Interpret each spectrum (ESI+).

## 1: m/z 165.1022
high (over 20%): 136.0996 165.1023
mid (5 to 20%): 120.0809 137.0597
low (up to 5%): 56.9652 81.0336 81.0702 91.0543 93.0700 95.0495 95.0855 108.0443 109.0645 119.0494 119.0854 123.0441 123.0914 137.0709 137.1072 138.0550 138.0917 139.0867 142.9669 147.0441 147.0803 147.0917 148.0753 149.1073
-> Likely formula C9H12N2O ([M+H]+, ion C9H13N2O+). Confidence 0.94. Retention time: 0.7 min.
Chance of each structure for C9H12N2O [M+H]+: 30% NC(=O)C(N)Cc1ccccc1; 6% N-(2-amino-4,6-dimethylphenyl)formamide, Cc1cc(C)c(NC=O)c(N)c1; 5% N-(4-amino-2,6-dimethylphenyl)formamide, Cc1cc(N)cc(C)c1NC=O (in silico); 5% N-(2-amino-4,5-dimethylphenyl)formamide, Cc1cc(N)c(NC=O)cc1C; 54% not listed
Peaks: 165.1023: precursor; 147.0917: C9H11N2+; 138.0917: C8H12NO+; 137.1072: C8H13N2+; 137.0709: C7H9N2O+; 136.0996: C8H12N2+•; 123.0914: C7H11N2+; 120.0809: C8H10N+; 119.0494: C8H7O+; 109.0645: C7H9O+; 108.0443: C6H6NO+; 95.0855: C7H11+; 95.0495: C6H7O+; 93.0700: C7H9+; 91.0543: C7H7+

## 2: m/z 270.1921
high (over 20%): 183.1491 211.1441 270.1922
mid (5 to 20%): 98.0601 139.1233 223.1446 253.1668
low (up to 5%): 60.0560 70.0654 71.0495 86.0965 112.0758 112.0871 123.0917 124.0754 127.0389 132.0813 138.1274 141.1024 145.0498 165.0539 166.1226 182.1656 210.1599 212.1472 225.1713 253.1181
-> Likely formula C12H23N5O2 ([M+H]+, ion C12H24N5O2+). Likely class: Carboxylic acids and derivatives. Confidence 0.97. Retention time: 0.7 min.
Chance of each structure for C12H23N5O2 [M+H]+: 44% cyclo(L-Leu-Arg), CC(C)CC1NC(=O)C(CCCNC(=N)N)NC1=O; 7% CCC(C)C1NC(=O)C(CCCNC(=N)N)NC1=O (in silico); 49% not listed
Peaks: 270.1922: precursor; 253.1668: C12H21N4O2+; 211.1441: C11H19N2O2+; 183.1491: C10H19N2O+; 139.1233: C8H15N2+; 98.0601: C5H8NO+

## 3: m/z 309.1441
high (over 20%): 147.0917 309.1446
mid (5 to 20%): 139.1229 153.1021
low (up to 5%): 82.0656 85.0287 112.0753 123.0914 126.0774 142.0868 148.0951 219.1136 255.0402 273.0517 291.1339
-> Ion formula probably C15H21N2O5+. Confidence 0.81. Retention time: 0.7 min.
Peaks: 309.1446: precursor; 219.1136: C12H15N2O2+; 153.1021: C8H13N2O+; 147.0917: C9H11N2+; 139.1229: C8H15N2+

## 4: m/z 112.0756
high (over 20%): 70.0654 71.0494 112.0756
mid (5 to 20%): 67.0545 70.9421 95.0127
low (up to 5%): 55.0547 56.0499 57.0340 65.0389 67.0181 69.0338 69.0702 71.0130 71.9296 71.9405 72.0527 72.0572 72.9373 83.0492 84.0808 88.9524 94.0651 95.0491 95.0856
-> The ion is C6H10NO+. Confidence 1.00. Retention time: 0.8 min.
Peaks: 112.0756: precursor; 71.0494: C4H7O+; 70.0654: C4H8N+; 67.0545: C5H7+; 55.0547: C4H7+

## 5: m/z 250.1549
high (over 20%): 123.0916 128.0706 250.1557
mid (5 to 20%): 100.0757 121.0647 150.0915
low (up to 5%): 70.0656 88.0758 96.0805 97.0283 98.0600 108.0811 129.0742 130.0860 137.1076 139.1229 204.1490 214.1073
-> The ion is C13H20N3O2+. Likely class: Carboxylic acids and derivatives. Confidence 0.97. Retention time: 0.8 min.
Peaks: 250.1557: precursor; 150.0915: C9H12NO+; 128.0706: C6H10NO2+; 123.0916: C7H11N2+; 121.0647: C8H9O+; 100.0757: C5H10NO+

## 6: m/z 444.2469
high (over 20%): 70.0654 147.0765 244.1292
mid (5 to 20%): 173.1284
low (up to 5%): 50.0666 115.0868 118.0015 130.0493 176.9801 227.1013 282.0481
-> Likely formula C19H33N5O7 ([M+H]+, ion C19H34N5O7+). Confidence 0.96. Retention time: 0.8 min.
Chance of each structure for C19H33N5O7 [M+H]+: 13% CCC(C)C(NC(=O)C(N)CO)C(=O)N1CCCC1C(=O)NC(CCC(N)=O)C(=O)O (in silico); 6% CC(C)CC(NC(=O)C(N)CO)C(=O)N1CCCC1C(=O)NC(CCC(N)=O)C(=O)O (in silico); 81% not listed
Peaks: 244.1292: C10H18N3O4+; 173.1284: C8H17N2O2+; 147.0765: C5H11N2O3+; 130.0493: C5H8NO3+; 70.0654: C4H8N+

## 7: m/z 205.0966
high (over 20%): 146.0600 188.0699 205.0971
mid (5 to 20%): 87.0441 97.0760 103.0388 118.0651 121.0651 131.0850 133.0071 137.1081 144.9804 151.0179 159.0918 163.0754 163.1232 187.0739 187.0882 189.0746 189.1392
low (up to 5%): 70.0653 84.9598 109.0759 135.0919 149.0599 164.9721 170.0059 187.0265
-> Likely formula C11H12N2O2 ([M+H]+, ion C11H13N2O2+). Confidence 0.85. Retention time: 0.9 min.
Chance of each structure for C11H12N2O2 [M+H]+: 14% 2-(1H-indol-3-ylmethylamino)acetic acid, O=C(O)CNCc1c[nH]c2ccccc12; 9% Tryptophan, NC(Cc1c[nH]c2ccccc12)C(=O)O; 77% not listed
Peaks: 205.0971: precursor; 188.0699: C11H10NO2+; 163.0754: C10H11O2+; 159.0918: C10H11N2+; 149.0599: C9H9O2+; 146.0600: C9H8NO+; 135.0919: C8H11N2+; 131.0850: C10H11+; 121.0651: C8H9O+; 118.0651: C8H8N+; 109.0759: C6H9N2+; 97.0760: C5H9N2+; 87.0441: C4H7O2+; 70.0653: C4H8N+

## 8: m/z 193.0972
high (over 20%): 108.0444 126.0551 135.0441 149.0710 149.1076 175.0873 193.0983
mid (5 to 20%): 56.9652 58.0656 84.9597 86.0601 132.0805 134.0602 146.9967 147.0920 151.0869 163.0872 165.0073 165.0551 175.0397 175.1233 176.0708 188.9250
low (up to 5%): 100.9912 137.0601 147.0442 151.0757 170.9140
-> The ion is C10H13N2O2+. Confidence 0.97. Retention time: 0.9 min.
Peaks: 193.0983: precursor; 176.0708: C10H10NO2+; 175.0873: C10H11N2O+; 163.0872: C9H11N2O+; 151.0869: C8H11N2O+; 149.1076: C9H13N2+; 149.0710: C8H9N2O+; 147.0920: C9H11N2+; 135.0441: C8H7O2+; 134.0602: C8H8NO+; 132.0805: C9H10N+; 126.0551: C6H8NO2+; 108.0444: C6H6NO+; 86.0601: C4H8NO+; 58.0656: C3H8N+

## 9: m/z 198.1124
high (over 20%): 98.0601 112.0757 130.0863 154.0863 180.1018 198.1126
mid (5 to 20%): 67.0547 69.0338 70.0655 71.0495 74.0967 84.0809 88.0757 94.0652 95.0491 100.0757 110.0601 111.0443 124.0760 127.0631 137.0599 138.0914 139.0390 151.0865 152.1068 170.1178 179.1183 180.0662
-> The ion is C10H16NO3+. Confidence 0.99. Retention time: 0.9 min.
Peaks: 198.1126: precursor; 180.1018: C10H14NO2+; 170.1178: C9H16NO2+; 154.0863: C8H12NO2+; 152.1068: C9H14NO+; 139.0390: C7H7O3+; 138.0914: C8H12NO+; 137.0599: C8H9O2+; 130.0863: C6H12NO2+; 124.0760: C7H10NO+; 112.0757: C6H10NO+; 111.0443: C6H7O2+; 110.0601: C6H8NO+; 100.0757: C5H10NO+; 98.0601: C5H8NO+; 95.0491: C6H7O+; 94.0652: C6H8N+; 88.0757: C4H10NO+; 84.0809: C5H10N+; 74.0967: C4H12N+; 71.0495: C4H7O+; 70.0655: C4H8N+; 69.0338: C4H5O+; 67.0547: C5H7+

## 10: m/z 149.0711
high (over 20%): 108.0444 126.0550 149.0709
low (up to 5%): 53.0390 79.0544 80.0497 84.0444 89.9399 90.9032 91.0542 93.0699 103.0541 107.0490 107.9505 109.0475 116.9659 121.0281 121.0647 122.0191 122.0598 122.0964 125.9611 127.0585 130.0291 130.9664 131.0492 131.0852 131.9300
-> The ion is C8H9N2O+. Confidence 0.99. Retention time: 0.9 min.
Peaks: 149.0709: precursor; 108.0444: C6H6NO+; 93.0699: C7H9+

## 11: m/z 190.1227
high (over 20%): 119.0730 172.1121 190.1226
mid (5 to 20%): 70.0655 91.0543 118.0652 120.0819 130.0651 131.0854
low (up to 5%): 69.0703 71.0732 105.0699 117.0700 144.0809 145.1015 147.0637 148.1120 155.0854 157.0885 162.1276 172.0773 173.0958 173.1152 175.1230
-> The ion is C12H16NO+. May be an in-source fragment. Confidence 0.99. Retention time: 0.9 min.
Peaks: 190.1226: precursor; 172.1121: C12H14N+; 144.0809: C10H10N+; 131.0854: C10H11+; 130.0651: C9H8N+; 119.0730: C8H9N+•; 118.0652: C8H8N+; 91.0543: C7H7+; 70.0655: C4H8N+

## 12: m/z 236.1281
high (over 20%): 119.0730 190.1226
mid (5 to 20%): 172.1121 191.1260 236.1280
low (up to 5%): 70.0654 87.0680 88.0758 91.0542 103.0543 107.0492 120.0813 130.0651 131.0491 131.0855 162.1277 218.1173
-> Likely formula C13H17NO3 ([M+H]+, ion C13H18NO3+). Likely class: Carboxylic acids and derivatives. Confidence 1.00. Retention time: 1.0 min.
Chance of each structure for C13H17NO3 [M+H]+: 19% CC(=O)C(C)NC(Cc1ccccc1)C(=O)O (in silico); 81% not listed
Peaks: 236.1280: precursor; 190.1226: C12H16NO+; 172.1121: C12H14N+; 119.0730: C8H9N+•; 91.0542: C7H7+

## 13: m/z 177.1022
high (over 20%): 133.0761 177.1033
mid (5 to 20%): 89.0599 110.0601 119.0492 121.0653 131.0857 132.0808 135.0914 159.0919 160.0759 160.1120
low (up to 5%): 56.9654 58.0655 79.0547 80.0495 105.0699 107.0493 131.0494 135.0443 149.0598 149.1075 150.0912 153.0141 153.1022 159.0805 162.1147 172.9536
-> The ion is C10H13N2O+. Confidence 0.98. Retention time: 1.0 min.
Peaks: 177.1033: precursor; 160.0759: C10H10NO+; 159.0919: C10H11N2+; 135.0914: C8H11N2+; 133.0761: C8H9N2+; 132.0808: C9H10N+; 121.0653: C8H9O+; 119.0492: C8H7O+; 110.0601: C6H8NO+; 80.0495: C5H6N+

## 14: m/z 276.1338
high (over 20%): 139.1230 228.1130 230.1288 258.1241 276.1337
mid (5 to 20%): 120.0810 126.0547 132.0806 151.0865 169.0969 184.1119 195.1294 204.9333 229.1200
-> Ion formula probably C14H18N3O3+. Confidence 0.88. Retention time: 1.0 min.
Peaks: 276.1337: precursor; 258.1241: C14H16N3O2+; 230.1288: C13H16N3O+; 228.1130: C13H14N3O+; 184.1119: C13H14N+; 169.0969: C8H13N2O2+; 151.0865: C8H11N2O+; 139.1230: C8H15N2+; 132.0806: C9H10N+; 126.0547: C6H8NO2+; 120.0810: C8H10N+

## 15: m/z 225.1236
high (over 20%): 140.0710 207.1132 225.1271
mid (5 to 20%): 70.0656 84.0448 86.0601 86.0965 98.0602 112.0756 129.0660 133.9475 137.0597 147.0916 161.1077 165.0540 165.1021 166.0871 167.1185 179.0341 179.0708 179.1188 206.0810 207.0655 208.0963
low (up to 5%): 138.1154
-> Unassigned. Retention time: 1.0 min.

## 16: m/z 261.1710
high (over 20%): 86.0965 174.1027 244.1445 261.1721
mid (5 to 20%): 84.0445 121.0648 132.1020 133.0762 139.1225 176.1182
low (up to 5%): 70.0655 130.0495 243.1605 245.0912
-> Likely formula C14H20N4O ([M+H]+, ion C14H21N4O+). Confidence 0.80. Retention time: 1.1 min.
Peaks: 261.1721: precursor; 244.1445: C14H18N3O+; 243.1605: C14H19N4+; 176.1182: C10H14N3+; 174.1027: C10H12N3+; 139.1225: C8H15N2+; 133.0762: C8H9N2+; 121.0648: C8H9O+; 86.0965: C5H12N+; 84.0445: C4H6NO+

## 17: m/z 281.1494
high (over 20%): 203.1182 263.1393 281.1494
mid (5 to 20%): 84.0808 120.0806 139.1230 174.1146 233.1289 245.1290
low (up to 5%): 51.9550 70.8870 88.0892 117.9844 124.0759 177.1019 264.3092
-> Ion formula probably C14H21N2O4+. Another ion of the same compound would help confirm this. Confidence 0.81. Retention time: 1.1 min.
Peaks: 281.1494: precursor; 263.1393: C14H19N2O3+; 245.1290: C14H17N2O2+; 233.1289: C13H17N2O2+; 203.1182: C12H15N2O+; 177.1019: C10H13N2O+; 174.1146: C11H14N2+•; 139.1230: C8H15N2+; 124.0759: C7H10NO+; 120.0806: C8H10N+; 84.0808: C5H10N+

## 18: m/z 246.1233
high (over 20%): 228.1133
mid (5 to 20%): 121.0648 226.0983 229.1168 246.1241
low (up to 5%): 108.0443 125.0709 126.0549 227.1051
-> Likely formula C13H15N3O2 ([M+H]+, ion C13H16N3O2+). Confidence 0.75. Retention time: 1.1 min.
Peaks: 246.1241: precursor; 228.1133: C13H14N3O+; 121.0648: C8H9O+

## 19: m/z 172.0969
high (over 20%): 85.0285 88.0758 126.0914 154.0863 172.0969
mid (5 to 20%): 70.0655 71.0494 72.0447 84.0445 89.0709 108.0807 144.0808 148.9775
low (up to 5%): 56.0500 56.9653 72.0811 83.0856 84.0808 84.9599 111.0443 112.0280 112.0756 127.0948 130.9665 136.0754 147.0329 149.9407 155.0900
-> The ion is C8H14NO3+. Confidence 1.00. Retention time: 1.2 min.
Peaks: 172.0969: precursor; 154.0863: C8H12NO2+; 136.0754: C8H10NO+; 126.0914: C7H12NO+; 108.0807: C7H10N+; 88.0758: C4H10NO+; 85.0285: C4H5O2+; 84.0445: C4H6NO+; 72.0447: C3H6NO+; 71.0494: C4H7O+; 70.0655: C4H8N+

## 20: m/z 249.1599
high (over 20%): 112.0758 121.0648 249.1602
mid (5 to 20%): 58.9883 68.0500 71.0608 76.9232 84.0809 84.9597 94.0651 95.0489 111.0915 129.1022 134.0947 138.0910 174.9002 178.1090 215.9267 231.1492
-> Likely formula C14H20N2O2 ([M+H]+, ion C14H21N2O2+). Confidence 0.90. Retention time: 1.2 min.
Chance of each structure for C14H20N2O2 [M+H]+: 26% N-[(4-methoxyphenyl)methyl]piperidine-4-carboxamide, COc1ccc(CNC(=O)C2CCNCC2)cc1; 74% not listed
Peaks: 249.1602: precursor; 231.1492: C14H19N2O+; 138.0910: C8H12NO+; 129.1022: C6H13N2O+; 121.0648: C8H9O+; 112.0758: C6H10NO+; 111.0915: C6H11N2+; 95.0489: C6H7O+; 94.0651: C6H8N+; 84.0809: C5H10N+; 71.0608: C3H7N2+; 68.0500: C4H6N+

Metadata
Sample origin: Homo sapiens
Mass spectrometer: Q Exactive
Run details: time: 19:00 h; extract: 80% methanol; material: saliva
Dataset: SEED - Saliva Dataset
